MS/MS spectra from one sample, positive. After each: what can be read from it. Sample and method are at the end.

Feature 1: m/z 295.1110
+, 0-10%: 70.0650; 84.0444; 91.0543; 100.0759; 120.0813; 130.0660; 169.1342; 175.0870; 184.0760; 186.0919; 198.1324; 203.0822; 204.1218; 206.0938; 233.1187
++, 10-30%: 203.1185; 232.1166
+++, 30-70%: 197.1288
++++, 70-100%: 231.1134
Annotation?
Ion C14H19N2O3S+, likely [M+H]+ of C14H18N2O3S; structure open. Retention 6.2 min.
Peak assignments: 231.1134 C13H15N2O2+ (CH4OS lost); 203.1185 C12H15N2O+ (C2H4O2S lost); 197.1288 C10H17N2O2+ (C4H2OS lost); 186.0919 C12H12NO+ (C2H7NO2S lost); 175.0870 C10H11N2O+ (C4H8O2S lost); 100.0759 C5H10NO+ (C9H9NO2S lost); 91.0543 C7H7+

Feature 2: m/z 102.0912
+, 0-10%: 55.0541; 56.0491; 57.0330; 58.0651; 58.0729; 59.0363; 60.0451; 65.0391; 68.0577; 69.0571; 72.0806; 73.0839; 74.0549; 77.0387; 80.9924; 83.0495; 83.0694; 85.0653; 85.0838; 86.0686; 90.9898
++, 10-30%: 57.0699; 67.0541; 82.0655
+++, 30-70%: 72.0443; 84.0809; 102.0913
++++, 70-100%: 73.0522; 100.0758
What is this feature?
Ion formula C5H12NO+; adduct and structure open. Retention 5.8 min.
Peak assignments: 102.0913 C5H12NO+ (precursor); 85.0653 C5H9O+ (NH3 lost); 84.0809 C5H10N+ (H2O lost); 72.0806 C4H10N+ (CH2O lost); 72.0443 C3H6NO+ (C2H6 lost); 67.0541 C5H7+ (H2O + NH3 lost); 57.0699 C4H9+ (CH3NO lost); 57.0330 C3H5O+ (C2H7N lost); 56.0491 C3H6N+ (C2H6O lost)

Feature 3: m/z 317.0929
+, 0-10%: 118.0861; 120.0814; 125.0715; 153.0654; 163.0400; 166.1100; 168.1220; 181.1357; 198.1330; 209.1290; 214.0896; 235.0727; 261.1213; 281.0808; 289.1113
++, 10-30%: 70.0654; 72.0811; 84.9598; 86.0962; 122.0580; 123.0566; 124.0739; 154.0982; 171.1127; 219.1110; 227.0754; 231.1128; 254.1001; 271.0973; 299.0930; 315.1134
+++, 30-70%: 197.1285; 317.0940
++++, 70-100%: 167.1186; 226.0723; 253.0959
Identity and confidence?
Ion C14H18N2NaO3S+, likely [M+Na]+ of C14H18N2O3S; structure open. This ion alone may not settle the call. Retention 6.2 min.
Peak assignments: 317.0940 C14H18N2NaO3S+ (precursor); 253.0959 C13H14N2NaO2+ (CH4OS lost); 231.1128 C13H15N2O2+ (CH3NaOS lost); 226.0723 C11H11N2NaO2+•; 219.1110 C10H16N2NaO2+ (C4H2OS lost); 214.0896 C10H16NO2S+ (C4H2NNaO lost); 209.1290 C11H17N2O2+ (C3HNaOS lost); 197.1285 C10H17N2O2+ (C4HNaOS lost); 171.1127 C8H15N2O2+ (C6H3NaOS lost); 167.1186 C9H15N2O+ (C5H3NaO2S lost); 163.0400 C9H7O3+ (C5H11N2NaS lost); 153.0654 C7H9N2O2+ (C7H9NaOS lost); 125.0715 C6H9N2O+ (C8H9NaO2S lost); 124.0739 C5H11NNaO+ (C9H7NO2S lost); 122.0580 C5H9NNaO+ (C9H9NO2S lost); 120.0814 C8H10N+ (C6H8NNaO3S lost); 118.0861 C5H12NO2+ (C9H6NNaOS lost); 86.0962 C5H12N+; 72.0811 C4H10N+; 70.0654 C4H8N+

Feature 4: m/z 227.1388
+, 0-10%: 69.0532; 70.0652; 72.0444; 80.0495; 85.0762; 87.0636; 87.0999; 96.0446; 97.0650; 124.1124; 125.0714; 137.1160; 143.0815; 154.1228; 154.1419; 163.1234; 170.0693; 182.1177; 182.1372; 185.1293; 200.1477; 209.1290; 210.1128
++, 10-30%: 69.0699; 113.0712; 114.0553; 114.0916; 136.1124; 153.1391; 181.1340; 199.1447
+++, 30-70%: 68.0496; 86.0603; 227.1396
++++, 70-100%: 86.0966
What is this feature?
Level 3: C11H18N2O3 | [M+H]+ | cyclo(L-Leu-L-4-Hyp) or isomer | CC(C)CC1NC(=O)C2CC(O)CN2C1=O. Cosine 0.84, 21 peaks. Retention 6.4 min.
Peak assignments: 227.1396 C11H19N2O3+ (precursor); 210.1128 C11H16NO3+ (NH3 lost); 199.1447 C10H19N2O2+ (CO lost); 182.1177 C10H16NO2+ (CH3NO lost); 181.1340 C10H17N2O+ (CH2O2 lost); 154.1228 C9H16NO+ (C2H3NO2 lost); 153.1391 C9H17N2+ (C2H2O3 lost); 143.0815 C6H11N2O2+ (C5H8O lost); 136.1124 C9H14N+ (C2H5NO3 lost); 124.1124 C8H14N+ (C3H5NO3 lost); 114.0916 C6H12NO+ (C5H7NO2 lost); 114.0553 C5H8NO2+ (C6H11NO lost); 86.0966 C5H12N+ (C6H7NO3 lost); 86.0603 C4H8NO+ (C7H11NO2 lost); 80.0495 C5H6N+ (C6H13NO3 lost); 72.0444 C3H6NO+ (C8H13NO2 lost); 68.0496 C4H6N+ (C7H13NO3 lost)

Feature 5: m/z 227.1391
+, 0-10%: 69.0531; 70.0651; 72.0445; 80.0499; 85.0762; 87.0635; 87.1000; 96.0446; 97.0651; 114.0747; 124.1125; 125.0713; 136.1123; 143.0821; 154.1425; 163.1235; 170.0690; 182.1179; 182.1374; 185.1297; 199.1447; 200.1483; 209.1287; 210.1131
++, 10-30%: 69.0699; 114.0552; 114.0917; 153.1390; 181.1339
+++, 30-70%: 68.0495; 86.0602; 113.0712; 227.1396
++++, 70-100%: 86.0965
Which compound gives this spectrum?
Tentative: cyclo(L-Leu-L-4-Hyp) (C11H18N2O3, [M+H]+), CC(C)CC1NC(=O)C2CC(O)CN2C1=O, or a close isomer. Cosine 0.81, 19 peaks. Retention 6.3 min.
Peak assignments: 227.1396 C11H19N2O3+ (precursor); 210.1131 C11H16NO3+ (NH3 lost); 199.1447 C10H19N2O2+ (CO lost); 182.1179 C10H16NO2+ (CH3NO lost); 181.1339 C10H17N2O+ (CH2O2 lost); 153.1390 C9H17N2+ (C2H2O3 lost); 143.0821 C6H11N2O2+ (C5H8O lost); 136.1123 C9H14N+ (C2H5NO3 lost); 124.1125 C8H14N+ (C3H5NO3 lost); 114.0917 C6H12NO+ (C5H7NO2 lost); 114.0552 C5H8NO2+ (C6H11NO lost); 86.0965 C5H12N+ (C6H7NO3 lost); 86.0602 C4H8NO+ (C7H11NO2 lost); 80.0499 C5H6N+ (C6H13NO3 lost); 72.0445 C3H6NO+ (C8H13NO2 lost); 68.0495 C4H6N+ (C7H13NO3 lost)

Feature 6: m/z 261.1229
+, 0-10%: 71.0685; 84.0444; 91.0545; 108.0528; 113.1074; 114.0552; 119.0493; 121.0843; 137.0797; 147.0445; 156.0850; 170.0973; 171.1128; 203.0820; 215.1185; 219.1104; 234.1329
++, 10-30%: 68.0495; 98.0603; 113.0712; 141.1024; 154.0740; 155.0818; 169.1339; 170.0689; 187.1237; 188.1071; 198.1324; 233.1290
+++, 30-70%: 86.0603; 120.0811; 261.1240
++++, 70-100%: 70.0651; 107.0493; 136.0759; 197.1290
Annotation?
C14H16N2O3, [M+H]+: cyclo(tyrosyl-prolyl) or an isomer (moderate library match). O=C1C(Cc2ccc(O)cc2)N=C(O)C2CCCN12. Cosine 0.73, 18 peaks. Retention 6.1 min.
Peak assignments: 261.1240 C14H17N2O3+ (precursor); 155.0818 C7H11N2O2+ (C7H6O lost); 154.0740 C7H10N2O2+•; 147.0445 C9H7O2+ (C5H10N2O lost); 141.1024 C7H13N2O+ (C7H4O2 lost); 136.0759 C8H10NO+ (C6H7NO2 lost); 120.0811 C8H10N+ (C6H7NO3 lost); 113.1074 C6H13N2+ (C8H4O3 lost); 107.0493 C7H7O+ (C7H10N2O2 lost); 98.0603 C5H8NO+ (C9H9NO2 lost); 86.0603 C4H8NO+ (C10H9NO2 lost); 84.0444 C4H6NO+ (C10H11NO2 lost); 70.0651 C4H8N+ (C10H9NO3 lost)

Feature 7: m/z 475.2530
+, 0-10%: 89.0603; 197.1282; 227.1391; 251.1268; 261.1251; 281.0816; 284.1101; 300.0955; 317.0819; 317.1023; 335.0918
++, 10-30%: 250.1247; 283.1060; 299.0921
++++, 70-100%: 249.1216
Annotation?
Ion formula C22H36N4NaO6+; adduct and structure open. Retention 6.3 min.
Peak assignments: 283.1060 C14H16N2NaO3+ (C8H20N2O3 lost); 249.1216 C11H18N2NaO3+; 227.1391 C11H19N2O3+; 197.1282 C10H17N2O2+

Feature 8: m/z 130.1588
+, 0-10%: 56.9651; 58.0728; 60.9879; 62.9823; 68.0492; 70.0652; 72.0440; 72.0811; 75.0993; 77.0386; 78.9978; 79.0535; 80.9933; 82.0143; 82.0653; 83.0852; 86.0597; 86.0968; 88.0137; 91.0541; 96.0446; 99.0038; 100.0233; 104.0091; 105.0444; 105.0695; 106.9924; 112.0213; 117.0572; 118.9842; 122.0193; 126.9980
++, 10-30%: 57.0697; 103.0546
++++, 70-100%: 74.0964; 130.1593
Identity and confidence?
Ion formula C8H20N+; adduct and structure open. Retention 6.4 min.
Peak assignments: 130.1593 C8H20N+ (precursor); 86.0968 C5H12N+ (C3H8 lost); 74.0964 C4H12N+ (C4H8 lost); 57.0697 C4H9+ (C4H11N lost)

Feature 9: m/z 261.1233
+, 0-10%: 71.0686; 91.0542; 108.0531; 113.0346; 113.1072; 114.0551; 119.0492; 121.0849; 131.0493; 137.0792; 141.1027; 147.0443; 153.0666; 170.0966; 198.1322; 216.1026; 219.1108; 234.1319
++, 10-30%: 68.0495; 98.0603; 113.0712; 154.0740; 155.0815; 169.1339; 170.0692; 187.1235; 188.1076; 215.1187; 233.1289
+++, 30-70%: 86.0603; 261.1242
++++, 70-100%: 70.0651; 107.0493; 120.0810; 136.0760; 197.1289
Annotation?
C14H16N2O3, [M+H]+: cyclo(tyrosyl-prolyl) or an isomer (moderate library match). O=C1C(Cc2ccc(O)cc2)N=C(O)C2CCCN12. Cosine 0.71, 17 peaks. Retention 6.2 min.
Peak assignments: 261.1242 C14H17N2O3+ (precursor); 155.0815 C7H11N2O2+ (C7H6O lost); 154.0740 C7H10N2O2+•; 147.0443 C9H7O2+ (C5H10N2O lost); 141.1027 C7H13N2O+ (C7H4O2 lost); 136.0760 C8H10NO+ (C6H7NO2 lost); 120.0810 C8H10N+ (C6H7NO3 lost); 113.1072 C6H13N2+ (C8H4O3 lost); 107.0493 C7H7O+ (C7H10N2O2 lost); 98.0603 C5H8NO+ (C9H9NO2 lost); 86.0603 C4H8NO+ (C10H9NO2 lost); 70.0651 C4H8N+ (C10H9NO3 lost)

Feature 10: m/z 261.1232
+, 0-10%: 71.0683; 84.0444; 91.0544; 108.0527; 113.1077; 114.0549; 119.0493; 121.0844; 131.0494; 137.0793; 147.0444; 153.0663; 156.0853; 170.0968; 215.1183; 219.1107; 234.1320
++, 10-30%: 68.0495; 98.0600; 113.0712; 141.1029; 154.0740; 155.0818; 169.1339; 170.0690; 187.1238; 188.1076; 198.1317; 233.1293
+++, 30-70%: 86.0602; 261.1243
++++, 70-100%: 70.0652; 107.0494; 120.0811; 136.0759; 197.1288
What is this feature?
Level 3: C14H16N2O3 | [M+H]+ | cyclo(tyrosyl-prolyl) or isomer | O=C1C(Cc2ccc(O)cc2)N=C(O)C2CCCN12. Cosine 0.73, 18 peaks. Retention 6.2 min.
Peak assignments: 261.1243 C14H17N2O3+ (precursor); 155.0818 C7H11N2O2+ (C7H6O lost); 154.0740 C7H10N2O2+•; 147.0444 C9H7O2+ (C5H10N2O lost); 141.1029 C7H13N2O+ (C7H4O2 lost); 136.0759 C8H10NO+ (C6H7NO2 lost); 120.0811 C8H10N+ (C6H7NO3 lost); 113.1077 C6H13N2+ (C8H4O3 lost); 107.0494 C7H7O+ (C7H10N2O2 lost); 98.0600 C5H8NO+ (C9H9NO2 lost); 86.0602 C4H8NO+ (C10H9NO2 lost); 84.0444 C4H6NO+ (C10H11NO2 lost); 70.0652 C4H8N+ (C10H9NO3 lost)

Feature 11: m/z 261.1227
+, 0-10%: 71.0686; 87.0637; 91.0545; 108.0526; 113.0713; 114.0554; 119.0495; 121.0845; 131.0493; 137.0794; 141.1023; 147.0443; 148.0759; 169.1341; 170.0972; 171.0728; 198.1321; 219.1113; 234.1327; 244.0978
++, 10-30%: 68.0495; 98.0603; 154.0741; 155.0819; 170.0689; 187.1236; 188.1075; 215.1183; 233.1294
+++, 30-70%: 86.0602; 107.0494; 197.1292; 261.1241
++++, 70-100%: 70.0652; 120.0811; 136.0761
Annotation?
Ion formula C14H17N2O3+; adduct and structure open. Retention 6.2 min.
Peak assignments: 261.1241 C14H17N2O3+ (precursor); 233.1294 C13H17N2O2+ (CO lost); 215.1183 C13H15N2O+ (CH2O2 lost); 188.1075 C12H14NO+ (C2H3NO2 lost); 187.1236 C12H15N2+ (C2H2O3 lost); 170.0972 C12H12N+ (C2H5NO3 lost); 170.0689 C7H10N2O3+•; 155.0819 C7H11N2O2+ (C7H6O lost); 154.0741 C7H10N2O2+•; 147.0443 C9H7O2+ (C5H10N2O lost); 136.0761 C8H10NO+ (C6H7NO2 lost); 131.0493 C9H7O+ (C5H10N2O2 lost); 120.0811 C8H10N+ (C6H7NO3 lost); 119.0495 C8H7O+ (C6H10N2O2 lost); 114.0554 C5H8NO2+ (C9H9NO lost); 113.0713 C5H9N2O+ (C9H8O2 lost); 107.0494 C7H7O+ (C7H10N2O2 lost); 98.0603 C5H8NO+ (C9H9NO2 lost); 91.0545 C7H7+ (C7H10N2O3 lost); 86.0602 C4H8NO+ (C10H9NO2 lost); 70.0652 C4H8N+ (C10H9NO3 lost); 68.0495 C4H6N+ (C10H11NO3 lost)

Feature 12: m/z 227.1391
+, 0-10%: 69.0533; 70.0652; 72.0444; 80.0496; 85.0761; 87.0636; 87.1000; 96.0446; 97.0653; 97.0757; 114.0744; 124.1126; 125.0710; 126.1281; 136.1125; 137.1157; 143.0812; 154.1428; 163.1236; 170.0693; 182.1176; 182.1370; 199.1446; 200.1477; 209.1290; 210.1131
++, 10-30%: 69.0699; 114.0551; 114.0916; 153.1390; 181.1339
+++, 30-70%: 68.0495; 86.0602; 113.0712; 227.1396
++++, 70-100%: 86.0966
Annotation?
Ion C11H19N2O3+, likely [M+H]+ of C11H18N2O3; structure open. Retention 6.3 min.
Ranked candidates for C11H18N2O3 [M+H]+: 0.06 CC(C)CC1NC(=O)C2C(O)CCN2C1=O; 0.06 CCC(C)C1NC(=O)C2C(O)CCN2C1=O; 0.05 CC(C)CC1N=C(O)C2CCC(O)N2C1=O; 0.04 Staphyloamide A, CCC(C)C1NC(=O)C2(O)CCCN2C1=O; 0.79 none of these
Peak assignments: 227.1396 C11H19N2O3+ (precursor); 209.1290 C11H17N2O2+ (H2O lost); 199.1446 C10H19N2O2+ (CO lost); 181.1339 C10H17N2O+ (CH2O2 lost); 153.1390 C9H17N2+ (C2H2O3 lost); 136.1125 C9H14N+ (C2H5NO3 lost); 124.1126 C8H14N+ (C3H5NO3 lost); 114.0916 C6H12NO+ (C5H7NO2 lost); 114.0551 C5H8NO2+ (C6H11NO lost); 113.0712 C5H9N2O+ (C6H10O2 lost); 96.0446 C5H6NO+ (C6H13NO2 lost); 86.0966 C5H12N+ (C6H7NO3 lost); 86.0602 C4H8NO+ (C7H11NO2 lost); 85.0761 C4H9N2+ (C7H10O3 lost); 70.0652 C4H8N+ (C7H11NO3 lost); 69.0699 C5H9+ (C6H10N2O3 lost); 68.0495 C4H6N+ (C7H13NO3 lost)

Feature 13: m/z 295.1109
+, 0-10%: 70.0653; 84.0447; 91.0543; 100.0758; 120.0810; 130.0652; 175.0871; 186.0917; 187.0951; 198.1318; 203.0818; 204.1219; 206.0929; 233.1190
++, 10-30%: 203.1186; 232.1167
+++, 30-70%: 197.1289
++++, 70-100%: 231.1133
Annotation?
Ion C14H19N2O3S+, likely [M+H]+ of C14H18N2O3S; structure open. Retention 6.2 min.
Peak assignments: 231.1133 C13H15N2O2+ (CH4OS lost); 203.1186 C12H15N2O+ (C2H4O2S lost); 197.1289 C10H17N2O2+ (C4H2OS lost); 186.0917 C12H12NO+ (C2H7NO2S lost); 175.0871 C10H11N2O+ (C4H8O2S lost); 100.0758 C5H10NO+ (C9H9NO2S lost); 91.0543 C7H7+

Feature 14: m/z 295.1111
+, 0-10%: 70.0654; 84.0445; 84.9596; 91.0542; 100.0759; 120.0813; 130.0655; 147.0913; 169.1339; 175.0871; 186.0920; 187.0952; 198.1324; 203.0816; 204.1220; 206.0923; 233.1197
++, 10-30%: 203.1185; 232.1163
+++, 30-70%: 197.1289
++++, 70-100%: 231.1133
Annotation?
Ion C14H19N2O3S+, likely [M+H]+ of C14H18N2O3S; structure open. Retention 6.2 min.
Peak assignments: 231.1133 C13H15N2O2+ (CH4OS lost); 203.1185 C12H15N2O+ (C2H4O2S lost); 197.1289 C10H17N2O2+ (C4H2OS lost); 186.0920 C12H12NO+ (C2H7NO2S lost); 175.0871 C10H11N2O+ (C4H8O2S lost); 100.0759 C5H10NO+ (C9H9NO2S lost); 91.0542 C7H7+

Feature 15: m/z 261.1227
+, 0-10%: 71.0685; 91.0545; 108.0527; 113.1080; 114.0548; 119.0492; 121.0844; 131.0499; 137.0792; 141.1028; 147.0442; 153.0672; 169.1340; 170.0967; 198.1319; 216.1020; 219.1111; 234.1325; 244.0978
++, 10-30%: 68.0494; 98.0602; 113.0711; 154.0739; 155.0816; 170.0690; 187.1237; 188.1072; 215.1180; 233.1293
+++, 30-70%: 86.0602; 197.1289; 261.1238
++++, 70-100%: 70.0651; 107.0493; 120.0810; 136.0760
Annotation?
Ion formula C14H17N2O3+; adduct and structure open. Retention 6.2 min.
Peak assignments: 261.1238 C14H17N2O3+ (precursor); 233.1293 C13H17N2O2+ (CO lost); 215.1180 C13H15N2O+ (CH2O2 lost); 188.1072 C12H14NO+ (C2H3NO2 lost); 187.1237 C12H15N2+ (C2H2O3 lost); 170.0967 C12H12N+ (C2H5NO3 lost); 170.0690 C7H10N2O3+•; 155.0816 C7H11N2O2+ (C7H6O lost); 154.0739 C7H10N2O2+•; 147.0442 C9H7O2+ (C5H10N2O lost); 141.1028 C7H13N2O+ (C7H4O2 lost); 136.0760 C8H10NO+ (C6H7NO2 lost); 131.0499 C9H7O+ (C5H10N2O2 lost); 120.0810 C8H10N+ (C6H7NO3 lost); 114.0548 C5H8NO2+ (C9H9NO lost); 113.0711 C5H9N2O+ (C9H8O2 lost); 107.0493 C7H7O+ (C7H10N2O2 lost); 98.0602 C5H8NO+ (C9H9NO2 lost); 91.0545 C7H7+ (C7H10N2O3 lost); 86.0602 C4H8NO+ (C10H9NO2 lost); 70.0651 C4H8N+ (C10H9NO3 lost); 68.0494 C4H6N+ (C10H11NO3 lost)

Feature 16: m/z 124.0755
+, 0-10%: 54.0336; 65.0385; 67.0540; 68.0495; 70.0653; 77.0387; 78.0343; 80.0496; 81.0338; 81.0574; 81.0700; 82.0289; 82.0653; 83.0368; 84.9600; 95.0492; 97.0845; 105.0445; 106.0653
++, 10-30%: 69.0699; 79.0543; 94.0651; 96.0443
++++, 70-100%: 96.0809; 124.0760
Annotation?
Ion C7H10NO+, likely [M+H]+ of C7H9NO; structure open. Retention 6.4 min.
Peak assignments: 124.0760 C7H10NO+ (precursor); 96.0809 C6H10N+ (CO lost); 96.0443 C5H6NO+ (C2H4 lost); 94.0651 C6H8N+ (CH2O lost); 81.0700 C6H9+ (HNCO lost); 80.0496 C5H6N+ (C2H4O lost); 79.0543 C6H7+ (CH3NO lost); 69.0699 C5H9+ (C2HNO lost); 68.0495 C4H6N+ (C3H4O lost)

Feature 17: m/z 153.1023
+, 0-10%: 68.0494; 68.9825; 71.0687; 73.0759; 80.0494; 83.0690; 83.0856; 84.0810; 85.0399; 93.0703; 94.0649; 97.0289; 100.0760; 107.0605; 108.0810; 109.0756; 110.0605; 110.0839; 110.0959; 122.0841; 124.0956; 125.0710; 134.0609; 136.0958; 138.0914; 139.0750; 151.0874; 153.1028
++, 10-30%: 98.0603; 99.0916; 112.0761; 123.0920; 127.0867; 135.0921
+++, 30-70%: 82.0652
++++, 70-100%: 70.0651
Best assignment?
Ion formula C8H13N2O+; adduct and structure open. Retention 5.9 min.
Peak assignments: 153.1028 C8H13N2O+ (precursor); 135.0921 C8H11N2+ (H2O lost); 127.0867 C6H11N2O+ (C2H2 lost); 123.0920 C7H11N2+ (CH2O lost); 112.0761 C6H10NO+ (C2H3N lost); 99.0916 C5H11N2+ (C3H2O lost); 98.0603 C5H8NO+ (C3H5N lost); 85.0399 C3H5N2O+ (C5H8 lost); 84.0810 C5H10N+ (C3H3NO lost); 82.0652 C5H8N+ (C3H5NO lost); 73.0759 C3H9N2+ (C5H4O lost); 70.0651 C4H8N+ (C4H5NO lost)

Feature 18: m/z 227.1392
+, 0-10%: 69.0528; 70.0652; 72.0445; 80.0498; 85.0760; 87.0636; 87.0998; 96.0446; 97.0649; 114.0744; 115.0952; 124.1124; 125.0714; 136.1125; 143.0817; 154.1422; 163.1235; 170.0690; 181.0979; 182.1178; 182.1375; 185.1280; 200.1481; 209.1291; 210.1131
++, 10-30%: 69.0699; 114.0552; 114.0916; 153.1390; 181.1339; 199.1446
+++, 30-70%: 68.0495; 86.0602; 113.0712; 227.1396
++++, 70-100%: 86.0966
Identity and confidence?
Ion C11H19N2O3+, likely [M+H]+ of C11H18N2O3; structure open. Retention 6.3 min.
Ranked candidates for C11H18N2O3 [M+H]+: 0.12 cyclo(2-Hydroxy-Pro-Leu), CC(C)CC1NC(=O)C2(O)CCCN2C1=O; 0.10 CC(C)CC1NC(=O)C2C(O)CCN2C1=O; 0.05 CC(C)CC1N=C(O)C2CCC(O)N2C1=O; 0.04 CCC(C)C1NC(=O)C2CCC(O)N2C1=O; 0.69 none of these
Peak assignments: 227.1396 C11H19N2O3+ (precursor); 209.1291 C11H17N2O2+ (H2O lost); 199.1446 C10H19N2O2+ (CO lost); 181.1339 C10H17N2O+ (CH2O2 lost); 153.1390 C9H17N2+ (C2H2O3 lost); 136.1125 C9H14N+ (C2H5NO3 lost); 124.1124 C8H14N+ (C3H5NO3 lost); 114.0916 C6H12NO+ (C5H7NO2 lost); 114.0552 C5H8NO2+ (C6H11NO lost); 113.0712 C5H9N2O+ (C6H10O2 lost); 96.0446 C5H6NO+ (C6H13NO2 lost); 86.0966 C5H12N+ (C6H7NO3 lost); 86.0602 C4H8NO+ (C7H11NO2 lost); 85.0760 C4H9N2+ (C7H10O3 lost); 70.0652 C4H8N+ (C7H11NO3 lost); 69.0699 C5H9+ (C6H10N2O3 lost); 68.0495 C4H6N+ (C7H13NO3 lost)

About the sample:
Instrument: maXis
Preparation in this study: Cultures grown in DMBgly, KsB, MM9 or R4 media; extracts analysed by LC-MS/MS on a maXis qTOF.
This injection: run type: medium control; medium: KsB
Project: Dataset Creation from GNPS Molcular Networking - Pseudomonas, streptomycetes, and Nocardia spp.
